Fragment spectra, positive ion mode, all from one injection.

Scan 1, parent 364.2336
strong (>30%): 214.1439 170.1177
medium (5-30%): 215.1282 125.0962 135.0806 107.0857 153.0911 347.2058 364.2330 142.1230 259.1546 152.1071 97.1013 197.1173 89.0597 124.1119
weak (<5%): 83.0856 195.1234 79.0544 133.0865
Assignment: The ion is C17H34NO7+. Estimated probability 1.00. Eluted at 2.7 min.
Peak assignments: 83.0856: C6H11+; 89.0597: C4H9O2+; 97.1013: C7H13+; 107.0857: C8H11+; 124.1119: C8H14N+; 125.0962: C8H13O+; 135.0806: C9H11O+; 142.1230: C8H16NO+; 152.1071: C9H14NO+; 153.0911: C9H13O2+; 170.1177: C9H16NO2+; 195.1234: C8H19O5+; 197.1173: C11H17O3+; 214.1439: C11H20NO3+; 215.1282: C11H19O4+; 259.1546: C13H23O5+; 347.2058: C17H31O7+ loss of NH3; 364.2330: C17H34NO7+ (precursor)

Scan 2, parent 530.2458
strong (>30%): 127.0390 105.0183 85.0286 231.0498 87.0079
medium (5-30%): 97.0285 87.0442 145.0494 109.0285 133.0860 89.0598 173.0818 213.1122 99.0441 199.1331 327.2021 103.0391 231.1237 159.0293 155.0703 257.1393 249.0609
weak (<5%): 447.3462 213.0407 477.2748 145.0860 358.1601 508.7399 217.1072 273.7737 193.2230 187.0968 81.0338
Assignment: C21H40NO14+; most likely C21H36O14 as [M+NH4]+. No structure assigned. Estimated probability 0.92. Eluted at 2.7 min.
Peak assignments: 85.0286: C4H5O2+; 87.0079: C3H3O3+; 87.0442: C4H7O2+; 89.0598: C4H9O2+; 97.0285: C5H5O2+; 99.0441: C5H7O2+; 103.0391: C4H7O3+; 105.0183: C3H5O4+; 109.0285: C6H5O2+; 127.0390: C6H7O3+; 133.0860: C6H13O3+; 145.0494: C6H9O4+; 155.0703: C8H11O3+; 159.0293: C6H7O5+; 173.0818: C8H13O4+; 199.1331: C11H19O3+; 213.1122: C11H17O4+; 231.0498: C9H11O7+; 231.1237: C11H19O5+; 249.0609: C9H13O8+; 257.1393: C13H21O5+; 327.2021: C14H31O8+

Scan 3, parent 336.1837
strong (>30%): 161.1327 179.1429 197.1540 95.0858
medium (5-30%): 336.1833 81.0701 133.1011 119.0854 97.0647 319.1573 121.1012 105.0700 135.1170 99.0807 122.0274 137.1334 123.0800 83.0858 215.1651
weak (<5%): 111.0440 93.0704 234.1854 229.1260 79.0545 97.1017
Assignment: The ion is C15H30NO5S+. Estimated probability 0.99. Eluted at 2.7 min.
Peak assignments: 79.0545: C6H7+; 81.0701: C6H9+; 83.0858: C6H11+; 93.0704: C7H9+; 95.0858: C7H11+; 97.0647: C6H9O+; 97.1017: C7H13+; 99.0807: C6H11O+; 105.0700: C8H9+; 111.0440: C6H7O2+; 119.0854: C9H11+; 121.1012: C9H13+; 122.0274: C3H8NO2S+; 123.0800: C8H11O+; 133.1011: C10H13+; 135.1170: C10H15+; 137.1334: C10H17+; 161.1327: C12H17+; 179.1429: C12H19O+; 197.1540: C12H21O2+; 215.1651: C12H23O3+; 229.1260: C12H21O2S+; 234.1854: C15H24NO+; 319.1573: C15H27O5S+ loss of NH3; 336.1833: C15H30NO5S+ (precursor)

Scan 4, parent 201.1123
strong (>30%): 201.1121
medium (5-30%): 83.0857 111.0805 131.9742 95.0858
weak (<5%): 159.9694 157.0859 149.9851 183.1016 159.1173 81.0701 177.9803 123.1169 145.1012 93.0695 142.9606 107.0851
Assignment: The ion is C10H17O4+. Estimated probability 0.99. Eluted at 2.8 min.
Peak assignments: 81.0701: C6H9+; 83.0857: C6H11+; 93.0695: C7H9+; 95.0858: C7H11+; 107.0851: C8H11+ loss of C2H6O4; 111.0805: C7H11O+ loss of C3H6O3; 123.1169: C9H15+ loss of CH2O4; 157.0859: C8H13O3+ loss of C2H4O; 183.1016: C10H15O3+ loss of H2O; 201.1121: C10H17O4+ (precursor)

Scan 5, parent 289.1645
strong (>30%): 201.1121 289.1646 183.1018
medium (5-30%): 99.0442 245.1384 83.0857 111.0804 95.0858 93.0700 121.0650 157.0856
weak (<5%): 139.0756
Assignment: C14H25O6+; most likely C14H24O6 as [M+H]+. No structure assigned. Estimated probability 0.96. Eluted at 2.8 min.
Peak assignments: 83.0857: C6H11+; 93.0700: C7H9+; 95.0858: C7H11+; 99.0442: C5H7O2+; 111.0804: C7H11O+; 121.0650: C8H9O+; 157.0856: C8H13O3+; 183.1018: C10H15O3+; 201.1121: C10H17O4+ loss of C4H8O2; 245.1384: C12H21O5+ loss of C2H4O; 289.1646: C14H25O6+ (precursor)
Structure candidates for C14H24O6 [M+H]+, most likely first: O=C1CCCCCCC(=O)OCCOCCOCCO1 (in silico), p=0.16; not listed, p=0.84

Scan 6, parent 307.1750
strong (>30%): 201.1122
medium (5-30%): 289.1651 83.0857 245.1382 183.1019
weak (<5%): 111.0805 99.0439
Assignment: C14H27O7+; most likely C14H26O7 as [M+H]+. No structure assigned. Estimated probability 1.00. Eluted at 2.8 min.
Peak assignments: 83.0857: C6H11+; 111.0805: C7H11O+; 201.1122: C10H17O4+; 245.1382: C12H21O5+ loss of C2H6O2; 289.1651: C14H25O6+ loss of H2O
Structure candidates for C14H26O7 [M+H]+, most likely first: O=C(O)CCCCCCC(=O)OCCOCCOCCO (in silico), p=0.20; not listed, p=0.80

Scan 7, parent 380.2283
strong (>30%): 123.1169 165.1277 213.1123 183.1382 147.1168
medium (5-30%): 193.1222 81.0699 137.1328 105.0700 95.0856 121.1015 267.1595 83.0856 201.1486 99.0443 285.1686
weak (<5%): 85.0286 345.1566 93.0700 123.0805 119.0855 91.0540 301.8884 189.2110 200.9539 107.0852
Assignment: C17H34NO8+; most likely C17H30O8 as [M+NH4]+. No structure assigned. Likely class: Fatty Acyls. Estimated probability 0.96. Eluted at 2.8 min.
Peak assignments: 81.0699: C6H9+; 83.0856: C6H11+; 85.0286: C4H5O2+; 93.0700: C7H9+; 95.0856: C7H11+; 99.0443: C5H7O2+; 105.0700: C8H9+; 119.0855: C9H11+; 121.1015: C9H13+; 123.0805: C8H11O+; 123.1169: C9H15+; 137.1328: C10H17+; 147.1168: C11H15+; 165.1277: C11H17O+; 183.1382: C11H19O2+; 193.1222: C12H17O2+; 201.1486: C11H21O3+; 267.1595: C15H23O4+
Structure candidates for C17H30O8 [M+NH4]+, most likely first: CC(CCCCCC1CCC(=O)O1)OC1OC(CO)C(O)C(O)C1O (in silico), p=0.06; CCC(CCCC1CC1CC(=O)O)OC1OC(CO)C(O)C(O)C1O, p=0.04; not listed, p=0.90

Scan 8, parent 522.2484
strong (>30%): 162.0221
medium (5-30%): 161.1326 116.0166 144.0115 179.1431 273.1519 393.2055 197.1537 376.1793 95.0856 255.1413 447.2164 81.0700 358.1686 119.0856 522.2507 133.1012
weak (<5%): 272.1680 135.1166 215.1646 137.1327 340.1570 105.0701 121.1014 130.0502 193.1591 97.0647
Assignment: C22H40N3O9S+; most likely C22H39N3O9S as [M+H]+. No structure assigned. Likely class: Carboxylic acids and derivatives. Estimated probability 0.99. Eluted at 2.8 min.
Peak assignments: 81.0700: C6H9+; 95.0856: C7H11+; 116.0166: C4H6NOS+; 119.0856: C9H11+; 133.1012: C10H13+; 135.1166: C10H15+; 137.1327: C10H17+; 144.0115: C5H6NO2S+; 161.1326: C12H17+; 162.0221: C5H8NO3S+; 179.1431: C12H19O+; 197.1537: C12H21O2+; 215.1646: C12H23O3+; 255.1413: C14H23O2S+; 272.1680: C14H26NO2S+; 273.1519: C14H25O3S+; 340.1570: C17H26NO4S+; 358.1686: C17H28NO5S+; 376.1793: C17H30NO6S+; 393.2055: C17H33N2O6S+; 447.2164: C20H35N2O7S+ loss of C2H5NO2; 522.2507: C22H40N3O9S+ (precursor)
Structure candidates for C22H39N3O9S [M+H]+, most likely first: NC(CCC(=O)NC(CSC(CCCCCCCCCO)CC(=O)O)C(=O)NCC(=O)O)C(=O)O (in silico), p=0.17; not listed, p=0.83

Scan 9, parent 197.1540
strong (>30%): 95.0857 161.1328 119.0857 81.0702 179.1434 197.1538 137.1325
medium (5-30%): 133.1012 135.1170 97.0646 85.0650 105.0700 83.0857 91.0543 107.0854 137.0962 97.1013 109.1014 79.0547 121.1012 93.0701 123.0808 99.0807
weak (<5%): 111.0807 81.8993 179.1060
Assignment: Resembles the [M+H-H2O]+ spectrum of 3-hydroxylauric acid (CCCCCCCCCC(O)CC(=O)O, m/z 199.1693); the precursor differs by -H2. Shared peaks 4, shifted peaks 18. That gives C12H21O2+. The scaffold is a hypothesis. Co-elutes with scan 8, which gives this ion as a fragment: possibly formed in the source. Eluted at 2.8 min.
Peak assignments: 79.0547: C6H7+; 81.0702: C6H9+; 83.0857: C6H11+; 85.0650: C5H9O+; 91.0543: C7H7+; 93.0701: C7H9+; 95.0857: C7H11+; 97.0646: C6H9O+; 97.1013: C7H13+; 99.0807: C6H11O+ loss of C6H10O; 105.0700: C8H9+ loss of C4H12O2; 107.0854: C8H11+ loss of C4H10O2; 109.1014: C8H13+ loss of C4H8O2; 111.0807: C7H11O+ loss of C5H10O; 119.0857: C9H11+ loss of C3H10O2; 121.1012: C9H13+ loss of C3H8O2; 123.0808: C8H11O+ loss of C4H10O; 133.1012: C10H13+ loss of C2H8O2; 135.1170: C10H15+ loss of C2H6O2; 137.0962: C9H13O+ loss of C3H8O; 137.1325: C10H17+ loss of C2H4O2; 161.1328: C12H17+ loss of 2 H2O; 179.1434: C12H19O+ loss of H2O; 197.1538: C12H21O2+ (precursor)

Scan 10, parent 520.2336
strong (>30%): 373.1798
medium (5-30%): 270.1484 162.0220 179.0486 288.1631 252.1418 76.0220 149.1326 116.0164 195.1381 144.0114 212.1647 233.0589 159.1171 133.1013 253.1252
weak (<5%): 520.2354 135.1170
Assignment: C22H38N3O9S+; most likely C22H37N3O9S as [M+H]+. No structure assigned. Likely class: Carboxylic acids and derivatives. Estimated probability 0.91. Eluted at 2.8 min.
Peak assignments: 76.0220: C2H6NS+; 116.0164: C4H6NOS+; 133.1013: C10H13+; 144.0114: C5H6NO2S+; 149.1326: C11H17+; 159.1171: C12H15+; 162.0220: C5H8NO3S+; 195.1381: C12H19O2+; 212.1647: C12H22NO2+; 252.1418: C14H22NOS+; 253.1252: C14H21O2S+; 288.1631: C14H26NO3S+; 373.1798: C17H29N2O5S+; 520.2354: C22H38N3O9S+ (precursor)

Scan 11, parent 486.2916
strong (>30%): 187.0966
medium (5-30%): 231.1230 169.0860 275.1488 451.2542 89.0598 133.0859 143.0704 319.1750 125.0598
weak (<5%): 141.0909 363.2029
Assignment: C21H44NO11+; most likely C21H40O11 as [M+NH4]+. No structure assigned. Estimated probability 0.95. Eluted at 2.8 min.
Peak assignments: 89.0598: C4H9O2+; 125.0598: C7H9O2+; 133.0859: C6H13O3+; 143.0704: C7H11O3+; 169.0860: C9H13O3+; 187.0966: C9H15O4+; 231.1230: C11H19O5+; 451.2542: C21H39O10+ loss of H2O + NH3
Structure candidates for C21H40O11 [M+NH4]+, most likely first: O=C(O)CCCCCC(=O)OCCOCCOCCOCCOCCOCCOCCO (in silico), p=0.16; not listed, p=0.84

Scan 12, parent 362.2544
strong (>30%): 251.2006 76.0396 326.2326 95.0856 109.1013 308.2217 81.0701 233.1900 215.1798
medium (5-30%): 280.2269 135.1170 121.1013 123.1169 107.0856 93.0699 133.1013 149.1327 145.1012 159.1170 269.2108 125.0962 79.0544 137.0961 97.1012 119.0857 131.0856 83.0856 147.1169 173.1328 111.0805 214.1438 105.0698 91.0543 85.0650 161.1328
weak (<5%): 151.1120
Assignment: C18H36NO6+; most likely C18H35NO6 as [M+H]+. No structure assigned. Likely class: Carboxylic acids and derivatives. Estimated probability 0.99. Eluted at 2.9 min.
Peak assignments: 76.0396: C2H6NO2+; 79.0544: C6H7+; 81.0701: C6H9+; 83.0856: C6H11+; 85.0650: C5H9O+; 91.0543: C7H7+; 93.0699: C7H9+; 95.0856: C7H11+; 97.1012: C7H13+; 105.0698: C8H9+; 107.0856: C8H11+; 109.1013: C8H13+; 111.0805: C7H11O+; 119.0857: C9H11+; 121.1013: C9H13+; 123.1169: C9H15+; 125.0962: C8H13O+; 131.0856: C10H11+; 133.1013: C10H13+; 135.1170: C10H15+; 137.0961: C9H13O+; 145.1012: C11H13+; 147.1169: C11H15+; 149.1327: C11H17+; 151.1120: C10H15O+; 159.1170: C12H15+; 161.1328: C12H17+; 173.1328: C13H17+; 214.1438: C11H20NO3+; 215.1798: C16H23+; 233.1900: C16H25O+; 251.2006: C16H27O2+; 269.2108: C16H29O3+ loss of C2H7NO3; 280.2269: C17H30NO2+ loss of CH6O4; 308.2217: C18H30NO3+ loss of 3 H2O; 326.2326: C18H32NO4+ loss of 2 H2O
Structure candidates for C18H35NO6 [M+H]+, most likely first: O=C(O)CNC(=O)CCCCCCCC(O)C(O)CCCCCCO (in silico), p=0.16; not listed, p=0.84

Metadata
Organism or sample type: Cucumis melo
MS platform: Q Exactive
Preparation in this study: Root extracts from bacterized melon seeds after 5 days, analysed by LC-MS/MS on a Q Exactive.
Setting: root position: inicio
Treatment: uninoculated control
Material: seed root
Time: 5 days
Data set: Bacterized roots 3
